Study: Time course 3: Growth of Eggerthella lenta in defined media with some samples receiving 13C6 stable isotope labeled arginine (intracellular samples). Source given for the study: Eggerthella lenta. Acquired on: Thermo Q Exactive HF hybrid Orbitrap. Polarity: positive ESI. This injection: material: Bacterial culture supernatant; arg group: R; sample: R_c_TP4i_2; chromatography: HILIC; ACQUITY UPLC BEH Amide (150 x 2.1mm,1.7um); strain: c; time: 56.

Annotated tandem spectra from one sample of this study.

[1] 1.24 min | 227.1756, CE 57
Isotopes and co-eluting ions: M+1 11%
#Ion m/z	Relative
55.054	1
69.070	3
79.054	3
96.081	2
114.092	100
The ion is C12H23N2O2+. (p = 0.99).
Fragment ions: 114.092 C6H12NO+

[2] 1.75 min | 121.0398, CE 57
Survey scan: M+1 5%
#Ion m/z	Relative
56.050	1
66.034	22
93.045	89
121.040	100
The ion is C6H5N2O+. (p = 1.00).
Candidates for C6H6N2O2 [M+H-H2O]+, with the chance of each: 0.30 Urocanic acid, O=C(O)C=Cc1cnc[nH]1; 0.70 none of these
Fragment ions: 121.040 C6H5N2O+ precursor; 93.045 C5H5N2+ (loss of CO); 66.034 C4H4N+ (loss of C2HNO)

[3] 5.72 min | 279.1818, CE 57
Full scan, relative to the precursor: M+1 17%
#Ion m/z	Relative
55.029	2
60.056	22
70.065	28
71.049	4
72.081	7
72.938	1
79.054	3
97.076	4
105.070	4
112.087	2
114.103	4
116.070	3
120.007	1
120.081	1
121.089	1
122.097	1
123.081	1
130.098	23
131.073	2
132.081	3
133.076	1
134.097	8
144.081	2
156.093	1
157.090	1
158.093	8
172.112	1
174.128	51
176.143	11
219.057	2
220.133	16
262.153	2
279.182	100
Likely formula C14H22N4O2 ([M+H]+, ion C14H23N4O2+). Class: Carboxylic acids and derivatives. (p = 0.99).
Fragment ions: 279.182 C14H23N4O2+ precursor; 220.133 C13H18NO2+ (loss of CH5N3); 176.143 C12H18N+; 174.128 C12H16N+; 158.093 C6H12N3O2+; 144.081 C10H10N+; 134.097 C9H12N+; 132.081 C9H10N+; 130.098 C5H12N3O+; 116.070 C5H10NO2+; 114.103 C5H12N3+; 112.087 C5H10N3+; 105.070 C8H9+; 97.076 C5H9N2+; 79.054 C6H7+; 72.081 C4H10N+; 71.049 C4H7O+; 70.065 C4H8N+
